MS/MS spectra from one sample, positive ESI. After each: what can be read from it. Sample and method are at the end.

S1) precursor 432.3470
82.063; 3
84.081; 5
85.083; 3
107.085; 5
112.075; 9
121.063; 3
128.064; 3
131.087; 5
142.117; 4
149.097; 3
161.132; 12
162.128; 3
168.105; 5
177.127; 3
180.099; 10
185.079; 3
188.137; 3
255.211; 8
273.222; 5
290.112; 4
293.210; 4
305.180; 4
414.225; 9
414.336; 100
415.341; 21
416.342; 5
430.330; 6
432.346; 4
Likely formula C27H45NO3 ([M+H]+, ion C27H46NO3+). Likely class: Steroids and steroid derivatives. Observed at 3.0 min.
Peaks:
- 432.346 C27H46NO3+ precursor
- 414.336 C27H44NO2+ loss of H2O
- 293.210 C18H29O3+
- 161.132 C12H17+
- 112.075 C6H10NO+
- 107.085 C8H11+
- 84.081 C5H10N+
Candidates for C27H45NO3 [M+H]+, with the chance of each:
- 0.35 CC1CNC2C(C)C3C(CC4C5CCC6CC(O)CCC6(C)C5CCC43C)OC2(O)C1
- 0.06 CC1CNC2(CC1O)OC1CC3C4CCC5CC(O)CCC5(C)C4CCC3(C)C1C2C
- 0.03 Peimine, CC1CCC2N(C1)CC1C3CC4C(CC(O)C5CC(O)CCC54C)C3CCC1C2(C)O
- 0.56 none of these

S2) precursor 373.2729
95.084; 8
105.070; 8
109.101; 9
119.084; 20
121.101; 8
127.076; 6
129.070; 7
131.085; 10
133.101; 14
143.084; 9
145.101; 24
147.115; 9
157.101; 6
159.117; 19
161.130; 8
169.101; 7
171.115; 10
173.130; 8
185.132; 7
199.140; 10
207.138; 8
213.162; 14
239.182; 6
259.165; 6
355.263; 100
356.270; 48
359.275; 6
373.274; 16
The ion is C24H37O3+. Likely class: Steroids and steroid derivatives. Observed at 3.0 min.
Peaks:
- 373.274 C24H37O3+ precursor
- 356.270 C24H36O2+•
- 355.263 C24H35O2+ loss of H2O
- 213.162 C16H21+
- 207.138 C13H19O2+
- 185.132 C14H17+
- 171.115 C13H15+
- 169.101 C13H13+
- 159.117 C12H15+
- 157.101 C12H13+
- 145.101 C11H13+
- 143.084 C11H11+
- 133.101 C10H13+
- 131.085 C10H11+
- 129.070 C10H9+
- 121.101 C9H13+
- 119.084 C9H11+
- 109.101 C8H13+
- 105.070 C8H9+
- 95.084 C7H11+

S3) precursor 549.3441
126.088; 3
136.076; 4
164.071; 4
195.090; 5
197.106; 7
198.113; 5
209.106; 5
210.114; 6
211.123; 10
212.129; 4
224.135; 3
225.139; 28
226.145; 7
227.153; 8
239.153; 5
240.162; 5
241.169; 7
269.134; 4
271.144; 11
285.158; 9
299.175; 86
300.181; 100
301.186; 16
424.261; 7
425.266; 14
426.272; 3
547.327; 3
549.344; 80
No confident match or formula. Observed at 3.0 min.

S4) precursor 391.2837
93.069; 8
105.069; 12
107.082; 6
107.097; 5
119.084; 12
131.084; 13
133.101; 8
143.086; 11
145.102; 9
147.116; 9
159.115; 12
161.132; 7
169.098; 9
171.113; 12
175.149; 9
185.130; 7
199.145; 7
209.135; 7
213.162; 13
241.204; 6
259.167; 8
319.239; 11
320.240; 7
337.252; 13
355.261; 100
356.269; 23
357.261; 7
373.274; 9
The ion is C24H39O4+. Likely class: Steroids and steroid derivatives. Observed at 3.0 min.
Peaks:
- 373.274 C24H37O3+ loss of H2O
- 356.269 C24H36O2+•
- 355.261 C24H35O2+ loss of 2 H2O
- 337.252 C24H33O+ loss of 3 H2O
- 259.167 C17H23O2+
- 213.162 C16H21+
- 161.132 C12H17+
- 159.115 C12H15+
- 147.116 C11H15+
- 133.101 C10H13+
- 131.084 C10H11+
- 105.069 C8H9+
- 93.069 C7H9+

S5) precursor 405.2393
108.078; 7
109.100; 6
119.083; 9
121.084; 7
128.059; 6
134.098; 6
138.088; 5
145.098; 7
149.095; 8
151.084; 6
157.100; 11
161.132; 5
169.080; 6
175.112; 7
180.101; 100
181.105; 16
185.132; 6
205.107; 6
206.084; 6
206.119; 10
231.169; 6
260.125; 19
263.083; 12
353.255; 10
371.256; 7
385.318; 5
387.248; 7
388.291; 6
No confident match or formula. Observed at 3.0 min.
